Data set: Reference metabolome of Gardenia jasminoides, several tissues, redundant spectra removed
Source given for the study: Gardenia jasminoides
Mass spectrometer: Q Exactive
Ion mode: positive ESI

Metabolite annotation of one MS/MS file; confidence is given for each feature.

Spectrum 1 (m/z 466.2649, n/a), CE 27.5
**s, over 30%** 269.1749 [C15H25O4+]
**m, 5 to 30%** 195.1382 [C12H19O2+] 159.1170 [C12H15+] 149.1327 [C11H17+] 121.1015 [C9H13+] 107.0860 [C8H11+] 95.0861 [C7H11+] 93.0705 [C7H9+] 81.0706 [C6H9+] 79.0550 [C6H7+] 69.0707 [C5H9+] 67.0551 [C5H7+]
**w, up to 5%** 97.0652 [C6H9O+] 83.0862 [C6H11+]
Interpretation: Likely formula C21H36O10 ([M+NH4]+, ion C21H40NO10+). Confidence 0.98.

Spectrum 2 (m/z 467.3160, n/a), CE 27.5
**s, over 30%** 467.3148 [C30H43O4+ precursor] 449.3047 [C30H41O3+ (loss of H2O)] 431.2932 159.1170 [C12H15+] 145.1013 [C11H13+] 135.1168 [C10H15+] 133.1014 [C10H13+] 121.1014 [C9H13+] 119.0858 [C9H11+] 107.0859 [C8H11+] 105.0703 [C8H9+] 95.0861 [C7H11+] 93.0704 [C7H9+] 81.0706 [C6H9+]
Interpretation: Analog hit: enoxolone | CC1(C(=O)O)CCC2(C)CCC3(C)C(=CC(=O)C4C5(C)CCC(O)C(C)(C)C5CCC43C)C2C1 | [M+H-H2O]+ | delta +13.9793 | +O -H2. Ion formula C30H43O4+. Likely change: CH2 oxidized to a carbonyl. The scaffold is a hypothesis.

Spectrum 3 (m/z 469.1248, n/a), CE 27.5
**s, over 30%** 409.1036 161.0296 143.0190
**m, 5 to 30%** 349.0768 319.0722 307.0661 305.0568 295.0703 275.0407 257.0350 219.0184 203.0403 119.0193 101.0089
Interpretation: Unassigned.

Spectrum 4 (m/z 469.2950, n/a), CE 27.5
**s, over 30%** 183.1169 [C14H15+] 181.1011 [C14H13+]
**m, 5 to 30%** 403.2638 [C28H35O2+ (loss of CH6O3)] 195.1169 [C15H15+] 169.1013 [C13H13+] 159.1170 [C12H15+] 145.1012 [C11H13+] 121.1013 [C9H13+] 119.0859 [C9H11+] 107.0859 [C8H11+] 105.0702 [C8H9+] 93.0704 [C7H9+] 91.0548 [C7H7+] 81.0706 [C6H9+]
Interpretation: The ion is C29H41O5+. Confidence 0.98.

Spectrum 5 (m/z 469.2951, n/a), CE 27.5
**s, over 30%** 277.1073 [C15H17O5+] 183.1170 [C14H15+] 181.1014 [C14H13+]
**m, 5 to 30%** 403.2630 [C28H35O2+ (loss of CH6O3)] 195.1172 [C15H15+] 169.1013 [C13H13+] 159.1172 [C12H15+] 145.1012 [C11H13+] 143.0858 [C11H11+] 131.0856 [C10H11+] 119.0859 [C9H11+] 107.0860 [C8H11+] 105.0703 [C8H9+] 91.0548 [C7H7+]
Interpretation: The ion is C29H41O5+. Confidence 0.98.
